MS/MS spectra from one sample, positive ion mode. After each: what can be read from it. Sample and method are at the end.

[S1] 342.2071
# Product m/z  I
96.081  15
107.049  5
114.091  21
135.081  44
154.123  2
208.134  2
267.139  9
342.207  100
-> The ion is C21H28NO3+. Class: Benzene and substituted derivatives. tR 403 s.
Assigned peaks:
342.207: C21H28NO3+ precursor
267.139: C18H19O2+ (loss of C3H9NO)
208.134: C12H18NO2+
154.123: C9H16NO+
135.081: C9H11O+
114.091: C6H12NO+
107.049: C7H7O+
96.081: C6H10N+

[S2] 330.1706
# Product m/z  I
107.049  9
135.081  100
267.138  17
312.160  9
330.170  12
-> The ion is C19H24NO4+. Class: Benzene and substituted derivatives. tR 395 s.
Assigned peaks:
330.170: C19H24NO4+ precursor
312.160: C19H22NO3+ (loss of H2O)
267.138: C18H19O2+ (loss of CH5NO2)
135.081: C9H11O+
107.049: C7H7O+

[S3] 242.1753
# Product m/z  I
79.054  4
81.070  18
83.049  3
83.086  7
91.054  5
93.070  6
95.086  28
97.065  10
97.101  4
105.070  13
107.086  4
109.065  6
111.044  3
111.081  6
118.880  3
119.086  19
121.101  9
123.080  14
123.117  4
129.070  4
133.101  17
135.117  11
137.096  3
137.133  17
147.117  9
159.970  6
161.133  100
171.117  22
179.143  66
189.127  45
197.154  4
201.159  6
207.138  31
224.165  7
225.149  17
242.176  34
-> The ion is C13H24NO3+. tR 386 s.
Assigned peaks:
242.176: C13H24NO3+ precursor
225.149: C13H21O3+ (loss of NH3)
224.165: C13H22NO2+ (loss of H2O)
207.138: C13H19O2+ (loss of H2O + NH3)
189.127: C13H17O+ (loss of 2 H2O + NH3)
179.143: C12H19O+ (loss of CH5NO2)
171.117: C13H15+ (loss of H9NO3)
161.133: C12H17+ (loss of CH7NO3)
147.117: C11H15+ (loss of C2H9NO3)
137.133: C10H17+
135.117: C10H15+
133.101: C10H13+
123.080: C8H11O+
121.101: C9H13+
119.086: C9H11+
111.081: C7H11O+
109.065: C7H9O+
107.086: C8H11+
105.070: C8H9+
97.101: C7H13+
97.065: C6H9O+
95.086: C7H11+
93.070: C7H9+
91.054: C7H7+
83.086: C6H11+
81.070: C6H9+

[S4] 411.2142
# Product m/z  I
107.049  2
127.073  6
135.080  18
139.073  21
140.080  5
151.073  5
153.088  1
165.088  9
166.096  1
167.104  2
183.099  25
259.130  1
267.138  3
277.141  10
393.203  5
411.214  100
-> Likely formula C21H26N6O3 ([M+H]+, ion C21H27N6O3+). Class: Benzene and substituted derivatives. tR 387 s.
Ranked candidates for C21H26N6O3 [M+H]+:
CC(C)(c1ccc(O)cc1)c1ccc(OCC(O)CNc2nc(N)nc(N)n2)cc1 (in silico), p=21%
not listed, p=79%
Assigned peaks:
411.214: C21H27N6O3+ precursor
393.203: C21H25N6O2+ (loss of H2O)
277.141: C12H17N6O2+
259.130: C12H15N6O+
183.099: C6H11N6O+
167.104: C6H11N6+
165.088: C6H9N6+
135.080: C9H11O+
107.049: C7H7O+

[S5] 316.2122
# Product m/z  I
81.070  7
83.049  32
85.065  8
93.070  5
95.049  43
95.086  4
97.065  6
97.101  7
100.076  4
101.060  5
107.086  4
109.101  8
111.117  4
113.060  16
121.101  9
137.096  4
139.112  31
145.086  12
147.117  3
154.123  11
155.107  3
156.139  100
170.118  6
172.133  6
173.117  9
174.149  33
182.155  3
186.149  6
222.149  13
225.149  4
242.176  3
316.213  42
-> The ion is C16H30NO5+. tR 398 s.
Assigned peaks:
316.213: C16H30NO5+ precursor
222.149: C13H20NO2+ (loss of C3H10O3)
186.149: C10H20NO2+
174.149: C9H20NO2+
173.117: C9H17O3+
172.133: C9H18NO2+
170.118: C9H16NO2+
156.139: C9H18NO+
154.123: C9H16NO+
145.086: C7H13O3+
139.112: C9H15O+
137.096: C9H13O+
121.101: C9H13+
113.060: C6H9O2+
111.117: C8H15+
109.101: C8H13+
101.060: C5H9O2+
97.101: C7H13+
97.065: C6H9O+
95.049: C6H7O+
93.070: C7H9+
85.065: C5H9O+
83.049: C5H7O+
81.070: C6H9+

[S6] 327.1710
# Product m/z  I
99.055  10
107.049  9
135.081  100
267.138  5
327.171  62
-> Likely formula C19H22N2O3 ([M+H]+, ion C19H23N2O3+). Class: Benzene and substituted derivatives. tR 402 s.
Ranked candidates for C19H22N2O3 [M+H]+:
CC(C)(c1ccc(O)cc1)c1ccc(OCC2CN=C(N)O2)cc1 (in silico), p=20%
not listed, p=80%
Assigned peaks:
327.171: C19H23N2O3+ precursor
267.138: C18H19O2+ (loss of CH4N2O)
135.081: C9H11O+
107.049: C7H7O+
99.055: C4H7N2O+

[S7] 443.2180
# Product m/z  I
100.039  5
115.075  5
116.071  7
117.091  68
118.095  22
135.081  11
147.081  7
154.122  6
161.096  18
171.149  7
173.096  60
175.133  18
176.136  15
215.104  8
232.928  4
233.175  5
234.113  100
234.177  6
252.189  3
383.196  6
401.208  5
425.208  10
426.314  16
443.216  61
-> The ion is C24H31N2O6+. tR 416 s.
Assigned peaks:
443.216: C24H31N2O6+ precursor
425.208: C24H29N2O5+ (loss of H2O)
401.208: C22H29N2O5+ (loss of C2H2O)
383.196: C22H27N2O4+ (loss of C2H4O2)
234.113: C13H16NO3+
233.175: C12H25O4+
215.104: C9H15N2O4+
175.133: C9H19O3+
173.096: C12H13O+
171.149: C9H19N2O+
161.096: C11H13O+
154.122: C9H16NO+
147.081: C10H11O+
135.081: C9H11O+
117.091: C6H13O2+
116.071: C5H10NO2+
115.075: C6H11O2+
100.039: C4H6NO2+

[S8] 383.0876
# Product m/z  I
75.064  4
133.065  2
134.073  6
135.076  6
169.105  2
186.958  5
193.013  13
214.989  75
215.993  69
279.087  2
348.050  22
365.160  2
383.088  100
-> No annotation. tR 414 s.

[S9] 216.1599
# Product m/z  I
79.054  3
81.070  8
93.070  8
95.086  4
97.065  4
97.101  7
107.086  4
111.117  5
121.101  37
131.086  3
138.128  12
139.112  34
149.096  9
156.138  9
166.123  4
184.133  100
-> Likely formula C11H21NO3 ([M+H]+, ion C11H22NO3+). Class: Fatty Acyls. tR 392 s.
Assigned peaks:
184.133: C10H18NO2+ (loss of CH4O)
166.123: C10H16NO+ (loss of CH6O2)
156.138: C9H18NO+ (loss of C2H4O2)
149.096: C10H13O+ (loss of CH9NO2)
139.112: C9H15O+ (loss of C2H7NO2)
138.128: C9H16N+ (loss of C2H6O3)
121.101: C9H13+ (loss of C2H9NO3)
111.117: C8H15+
107.086: C8H11+
97.101: C7H13+
97.065: C6H9O+
93.070: C7H9+
81.070: C6H9+

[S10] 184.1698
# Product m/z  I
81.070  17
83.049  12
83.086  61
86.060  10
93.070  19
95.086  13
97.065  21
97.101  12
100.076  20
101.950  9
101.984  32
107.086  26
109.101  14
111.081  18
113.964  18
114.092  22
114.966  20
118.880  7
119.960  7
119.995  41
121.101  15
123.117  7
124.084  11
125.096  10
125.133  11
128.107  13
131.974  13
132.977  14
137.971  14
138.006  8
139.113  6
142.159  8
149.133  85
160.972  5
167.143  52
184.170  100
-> The ion is C11H22NO+. tR 399 s.
Ranked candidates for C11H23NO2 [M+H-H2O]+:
3-hydroxyundecanamide, CCCCCCCCC(O)CC(N)=O, p=5%
not listed, p=95%
Assigned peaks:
184.170: C11H22NO+ precursor
167.143: C11H19O+ (loss of NH3)
149.133: C11H17+ (loss of H2O + NH3)
142.159: C9H20N+ (loss of C2H2O)
139.113: C9H15O+ (loss of C2H7N)
128.107: C7H14NO+ (loss of C4H8)
125.133: C9H17+ (loss of C2H5NO)
125.096: C8H13O+ (loss of C3H9N)
123.117: C9H15+ (loss of C2H7NO)
121.101: C9H13+ (loss of C2H9NO)
114.092: C6H12NO+ (loss of C5H10)
111.081: C7H11O+ (loss of C4H11N)
109.101: C8H13+ (loss of C3H9NO)
107.086: C8H11+ (loss of C3H11NO)
100.076: C5H10NO+ (loss of C6H12)
97.101: C7H13+ (loss of C4H9NO)
97.065: C6H9O+ (loss of C5H13N)
95.086: C7H11+ (loss of C4H11NO)
93.070: C7H9+ (loss of C4H13NO)
86.060: C4H8NO+ (loss of C7H14)
83.086: C6H11+
83.049: C5H7O+
81.070: C6H9+

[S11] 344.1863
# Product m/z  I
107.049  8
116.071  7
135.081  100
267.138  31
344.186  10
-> The ion is C20H26NO4+. Class: Benzene and substituted derivatives. tR 407 s.
Assigned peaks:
344.186: C20H26NO4+ precursor
267.138: C18H19O2+ (loss of C2H7NO2)
135.081: C9H11O+
116.071: C5H10NO2+
107.049: C7H7O+

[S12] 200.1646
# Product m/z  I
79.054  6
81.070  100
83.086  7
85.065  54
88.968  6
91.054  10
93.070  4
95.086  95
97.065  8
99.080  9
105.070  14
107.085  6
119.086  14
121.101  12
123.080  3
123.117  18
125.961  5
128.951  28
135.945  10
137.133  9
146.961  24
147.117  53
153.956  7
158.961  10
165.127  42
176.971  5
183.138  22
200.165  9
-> The ion is C11H22NO2+. tR 387 s.
Assigned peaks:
200.165: C11H22NO2+ precursor
183.138: C11H19O2+ (loss of NH3)
165.127: C11H17O+ (loss of H2O + NH3)
147.117: C11H15+ (loss of 2 H2O + NH3)
137.133: C10H17+ (loss of CH5NO2)
123.117: C9H15+ (loss of C2H7NO2)
121.101: C9H13+ (loss of C2H9NO2)
119.086: C9H11+ (loss of C2H11NO2)
107.085: C8H11+ (loss of C3H11NO2)
105.070: C8H9+ (loss of C3H13NO2)
99.080: C6H11O+
97.065: C6H9O+
95.086: C7H11+
93.070: C7H9+
91.054: C7H7+
85.065: C5H9O+
83.086: C6H11+
81.070: C6H9+
79.054: C6H7+

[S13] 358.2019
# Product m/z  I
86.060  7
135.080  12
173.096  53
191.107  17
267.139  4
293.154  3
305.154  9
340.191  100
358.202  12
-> The ion is C21H28NO4+. Class: Benzene and substituted derivatives. tR 390 s.
Assigned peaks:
358.202: C21H28NO4+ precursor
340.191: C21H26NO3+ (loss of H2O)
305.154: C21H21O2+ (loss of 2 H2O + NH3)
267.139: C18H19O2+ (loss of C3H9NO2)
191.107: C12H15O2+
173.096: C12H13O+
135.080: C9H11O+
86.060: C4H8NO+

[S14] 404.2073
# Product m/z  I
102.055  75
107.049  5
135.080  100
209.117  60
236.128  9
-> The ion is C22H30NO6+. Class: Benzene and substituted derivatives. tR 396 s.
Assigned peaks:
236.128: C13H18NO3+
209.117: C12H17O3+
135.080: C9H11O+
107.049: C7H7O+
102.055: C4H8NO2+

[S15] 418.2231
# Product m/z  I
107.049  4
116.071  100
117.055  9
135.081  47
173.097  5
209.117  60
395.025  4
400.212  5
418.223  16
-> The ion is C23H32NO6+. Class: Benzene and substituted derivatives. tR 402 s.
Assigned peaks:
418.223: C23H32NO6+ precursor
400.212: C23H30NO5+ (loss of H2O)
209.117: C12H17O3+
173.097: C12H13O+
135.081: C9H11O+
117.055: C5H9O3+
116.071: C5H10NO2+
107.049: C7H7O+

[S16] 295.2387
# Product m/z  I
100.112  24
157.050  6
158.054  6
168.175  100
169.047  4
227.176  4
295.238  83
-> The ion is C17H31N2O2+. tR 405 s.
Assigned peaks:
295.238: C17H31N2O2+ precursor
168.175: C11H22N+
100.112: C6H14N+

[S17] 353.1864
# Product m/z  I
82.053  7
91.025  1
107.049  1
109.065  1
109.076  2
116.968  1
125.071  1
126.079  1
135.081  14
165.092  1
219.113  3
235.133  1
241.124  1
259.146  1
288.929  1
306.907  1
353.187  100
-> Likely formula C21H24N2O3 ([M+H]+, ion C21H25N2O3+). Class: Benzene and substituted derivatives. tR 393 s.
Ranked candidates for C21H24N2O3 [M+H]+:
CC(C)(c1ccc(O)cc1)c1ccc(OCC(O)Cn2ccnc2)cc1 (in silico), p=21%
not listed, p=79%
Assigned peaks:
353.187: C21H25N2O3+ precursor
235.133: C14H19O3+
219.113: C12H15N2O2+
165.092: C10H13O2+
135.081: C9H11O+
125.071: C6H9N2O+
109.076: C6H9N2+
109.065: C7H9O+
107.049: C7H7O+

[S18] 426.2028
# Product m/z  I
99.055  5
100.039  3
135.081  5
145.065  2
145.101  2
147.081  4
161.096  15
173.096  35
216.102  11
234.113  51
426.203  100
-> The ion is C23H28N3O5+. tR 411 s.
Assigned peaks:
426.203: C23H28N3O5+ precursor
234.113: C13H16NO3+
216.102: C13H14NO2+
173.096: C12H13O+
161.096: C11H13O+
147.081: C10H11O+
135.081: C9H11O+
100.039: C4H6NO2+
99.055: C4H7N2O+

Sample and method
Acquired on: Q Exactive
Study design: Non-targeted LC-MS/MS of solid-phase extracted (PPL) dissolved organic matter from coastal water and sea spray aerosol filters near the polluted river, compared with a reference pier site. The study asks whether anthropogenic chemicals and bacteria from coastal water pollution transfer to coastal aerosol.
Sample: run type: blank
Title: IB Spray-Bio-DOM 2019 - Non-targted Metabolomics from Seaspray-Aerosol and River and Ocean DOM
